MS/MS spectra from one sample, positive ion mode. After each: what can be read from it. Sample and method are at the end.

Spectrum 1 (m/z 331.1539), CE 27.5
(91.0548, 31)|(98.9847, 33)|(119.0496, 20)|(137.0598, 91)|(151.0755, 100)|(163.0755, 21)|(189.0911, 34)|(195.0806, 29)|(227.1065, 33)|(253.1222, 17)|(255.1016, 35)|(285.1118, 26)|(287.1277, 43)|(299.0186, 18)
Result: The ion is C19H23O5+. Estimated probability 1.00.
Assigned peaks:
287.1277: C17H19O4+ loss of C2H4O
285.1118: C17H17O4+ loss of C2H6O
255.1016: C16H15O3+ loss of C3H8O2
253.1222: C17H17O2+ loss of C2H6O3
227.1065: C15H15O2+
195.0806: C14H11O+
189.0911: C12H13O2+
163.0755: C10H11O2+
151.0755: C9H11O2+
137.0598: C8H9O2+
119.0496: C8H7O+
91.0548: C7H7+

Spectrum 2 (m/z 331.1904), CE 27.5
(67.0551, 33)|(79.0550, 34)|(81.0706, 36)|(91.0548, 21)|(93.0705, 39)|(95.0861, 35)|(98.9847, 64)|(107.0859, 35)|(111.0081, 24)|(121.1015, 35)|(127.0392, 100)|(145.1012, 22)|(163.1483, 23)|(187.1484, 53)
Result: The ion is C20H27O4+. Estimated probability 1.00.
Assigned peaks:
187.1484: C14H19+
163.1483: C12H19+
145.1012: C11H13+
127.0392: C6H7O3+
121.1015: C9H13+
111.0081: C5H3O3+
107.0859: C8H11+
95.0861: C7H11+
93.0705: C7H9+
91.0548: C7H7+
81.0706: C6H9+
79.0550: C6H7+
67.0551: C5H7+

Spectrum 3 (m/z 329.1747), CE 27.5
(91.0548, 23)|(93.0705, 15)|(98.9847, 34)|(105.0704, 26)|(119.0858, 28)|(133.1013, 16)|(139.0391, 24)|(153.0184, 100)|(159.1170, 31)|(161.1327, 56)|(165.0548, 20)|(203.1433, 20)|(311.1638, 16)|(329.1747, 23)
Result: The ion is C20H25O4+. Estimated probability 1.00.
Assigned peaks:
329.1747: C20H25O4+ precursor
311.1638: C20H23O3+ loss of H2O
203.1433: C14H19O+
165.0548: C9H9O3+
161.1327: C12H17+
159.1170: C12H15+
153.0184: C7H5O4+
139.0391: C7H7O3+
133.1013: C10H13+
119.0858: C9H11+
105.0704: C8H9+
93.0705: C7H9+
91.0548: C7H7+

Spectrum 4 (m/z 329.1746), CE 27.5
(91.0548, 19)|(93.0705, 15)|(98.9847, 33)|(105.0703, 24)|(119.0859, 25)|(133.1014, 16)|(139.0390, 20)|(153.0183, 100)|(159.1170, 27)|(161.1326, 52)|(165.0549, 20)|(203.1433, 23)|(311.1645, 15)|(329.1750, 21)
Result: The ion is C20H25O4+. Estimated probability 1.00.
Assigned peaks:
329.1750: C20H25O4+ precursor
311.1645: C20H23O3+ loss of H2O
203.1433: C14H19O+
165.0549: C9H9O3+
161.1326: C12H17+
159.1170: C12H15+
153.0183: C7H5O4+
139.0390: C7H7O3+
133.1014: C10H13+
119.0859: C9H11+
105.0703: C8H9+
93.0705: C7H9+
91.0548: C7H7+

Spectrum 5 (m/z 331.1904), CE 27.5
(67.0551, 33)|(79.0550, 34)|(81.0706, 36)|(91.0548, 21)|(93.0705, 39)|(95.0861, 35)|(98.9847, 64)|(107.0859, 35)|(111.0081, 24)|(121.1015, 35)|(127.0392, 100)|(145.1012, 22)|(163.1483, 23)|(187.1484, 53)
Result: The ion is C20H27O4+. Estimated probability 1.00.
Assigned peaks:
187.1484: C14H19+
163.1483: C12H19+
145.1012: C11H13+
127.0392: C6H7O3+
121.1015: C9H13+
111.0081: C5H3O3+
107.0859: C8H11+
95.0861: C7H11+
93.0705: C7H9+
91.0548: C7H7+
81.0706: C6H9+
79.0550: C6H7+
67.0551: C5H7+

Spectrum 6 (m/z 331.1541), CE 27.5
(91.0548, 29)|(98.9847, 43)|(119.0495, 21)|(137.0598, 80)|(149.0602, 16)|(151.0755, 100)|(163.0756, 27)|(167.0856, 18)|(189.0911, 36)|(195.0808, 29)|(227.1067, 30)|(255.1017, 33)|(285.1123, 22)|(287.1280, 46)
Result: The ion is C19H23O5+. Estimated probability 1.00.
Assigned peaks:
287.1280: C17H19O4+ loss of C2H4O
285.1123: C17H17O4+ loss of C2H6O
255.1017: C16H15O3+ loss of C3H8O2
227.1067: C15H15O2+
195.0808: C14H11O+
189.0911: C12H13O2+
167.0856: C13H11+
163.0756: C10H11O2+
151.0755: C9H11O2+
149.0602: C9H9O2+
137.0598: C8H9O2+
119.0495: C8H7O+
91.0548: C7H7+

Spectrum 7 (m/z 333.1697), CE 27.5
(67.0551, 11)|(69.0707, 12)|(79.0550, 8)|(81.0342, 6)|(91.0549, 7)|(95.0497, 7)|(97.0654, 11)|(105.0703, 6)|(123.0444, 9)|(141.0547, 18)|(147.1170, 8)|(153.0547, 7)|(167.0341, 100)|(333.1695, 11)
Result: The ion is C19H25O5+. Estimated probability 0.99.
Assigned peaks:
333.1695: C19H25O5+ precursor
167.0341: C8H7O4+
153.0547: C8H9O3+
147.1170: C11H15+
141.0547: C7H9O3+
123.0444: C7H7O2+
105.0703: C8H9+
97.0654: C6H9O+
95.0497: C6H7O+
91.0549: C7H7+
81.0342: C5H5O+
79.0550: C6H7+
69.0707: C5H9+
67.0551: C5H7+

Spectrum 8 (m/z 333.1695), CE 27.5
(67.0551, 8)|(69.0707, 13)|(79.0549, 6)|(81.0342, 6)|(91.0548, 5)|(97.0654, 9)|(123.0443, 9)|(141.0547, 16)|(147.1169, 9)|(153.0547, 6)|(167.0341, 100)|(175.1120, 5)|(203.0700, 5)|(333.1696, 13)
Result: The ion is C19H25O5+. Estimated probability 0.99.
Assigned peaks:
333.1696: C19H25O5+ precursor
203.0700: C12H11O3+
175.1120: C12H15O+
167.0341: C8H7O4+
153.0547: C8H9O3+
147.1169: C11H15+
141.0547: C7H9O3+
123.0443: C7H7O2+
97.0654: C6H9O+
91.0548: C7H7+
81.0342: C5H5O+
79.0549: C6H7+
69.0707: C5H9+
67.0551: C5H7+

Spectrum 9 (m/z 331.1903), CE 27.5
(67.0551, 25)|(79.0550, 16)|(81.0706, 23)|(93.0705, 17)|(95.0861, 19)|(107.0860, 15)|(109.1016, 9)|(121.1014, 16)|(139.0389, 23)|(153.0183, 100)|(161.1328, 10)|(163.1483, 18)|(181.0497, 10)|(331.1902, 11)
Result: C20H27O4+; most likely C20H26O4 as [M+H]+. No structure assigned. Estimated probability 0.83.
Assigned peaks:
331.1902: C20H27O4+ precursor
181.0497: C9H9O4+
163.1483: C12H19+
161.1328: C12H17+
153.0183: C7H5O4+
139.0389: C7H7O3+
121.1014: C9H13+
109.1016: C8H13+
107.0860: C8H11+
95.0861: C7H11+
93.0705: C7H9+
81.0706: C6H9+
79.0550: C6H7+
67.0551: C5H7+
Possible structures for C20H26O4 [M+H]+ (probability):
CCC=CCC=CCC=CCCCC(=O)c1c(O)cc(O)cc1O (in silico) (0.20)
none of these (0.80)

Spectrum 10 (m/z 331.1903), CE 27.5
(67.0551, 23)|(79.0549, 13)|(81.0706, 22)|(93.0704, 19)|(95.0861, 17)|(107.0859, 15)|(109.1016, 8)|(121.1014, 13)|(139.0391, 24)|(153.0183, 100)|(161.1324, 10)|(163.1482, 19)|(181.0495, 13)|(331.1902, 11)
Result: C20H27O4+; most likely C20H26O4 as [M+H]+. No structure assigned. Estimated probability 0.83.
Assigned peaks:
331.1902: C20H27O4+ precursor
181.0495: C9H9O4+
163.1482: C12H19+
161.1324: C12H17+
153.0183: C7H5O4+
139.0391: C7H7O3+
121.1014: C9H13+
109.1016: C8H13+
107.0859: C8H11+
95.0861: C7H11+
93.0704: C7H9+
81.0706: C6H9+
79.0549: C6H7+
67.0551: C5H7+
Possible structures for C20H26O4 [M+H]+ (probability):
CCC=CCC=CCC=CCCCC(=O)c1c(O)cc(O)cc1O (in silico) (0.20)
none of these (0.80)

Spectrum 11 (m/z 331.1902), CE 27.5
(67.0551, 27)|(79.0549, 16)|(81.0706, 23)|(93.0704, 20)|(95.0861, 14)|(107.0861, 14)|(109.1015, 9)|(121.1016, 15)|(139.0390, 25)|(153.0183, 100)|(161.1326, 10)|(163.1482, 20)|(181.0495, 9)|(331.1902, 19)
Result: C20H27O4+; most likely C20H26O4 as [M+H]+. No structure assigned. Estimated probability 0.83.
Assigned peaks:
331.1902: C20H27O4+ precursor
181.0495: C9H9O4+
163.1482: C12H19+
161.1326: C12H17+
153.0183: C7H5O4+
139.0390: C7H7O3+
121.1016: C9H13+
109.1015: C8H13+
107.0861: C8H11+
95.0861: C7H11+
93.0704: C7H9+
81.0706: C6H9+
79.0549: C6H7+
67.0551: C5H7+
Possible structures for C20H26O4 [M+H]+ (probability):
CCC=CCC=CCC=CCCCC(=O)c1c(O)cc(O)cc1O (in silico) (0.20)
none of these (0.80)

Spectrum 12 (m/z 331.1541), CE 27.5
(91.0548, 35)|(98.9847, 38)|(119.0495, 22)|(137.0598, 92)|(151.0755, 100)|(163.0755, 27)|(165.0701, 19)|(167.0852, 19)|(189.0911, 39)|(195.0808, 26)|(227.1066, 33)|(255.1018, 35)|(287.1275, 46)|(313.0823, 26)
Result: The ion is C19H23O5+. Estimated probability 1.00.
Assigned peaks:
287.1275: C17H19O4+ loss of C2H4O
255.1018: C16H15O3+ loss of C3H8O2
227.1066: C15H15O2+
195.0808: C14H11O+
189.0911: C12H13O2+
167.0852: C13H11+
165.0701: C13H9+
163.0755: C10H11O2+
151.0755: C9H11O2+
137.0598: C8H9O2+
119.0495: C8H7O+
91.0548: C7H7+

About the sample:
Organism listed for the study: Syzygium hancei
MS platform: Q Exactive
Project: Reference metabolome of Syzygium hancei, several tissues, redundant spectra removed
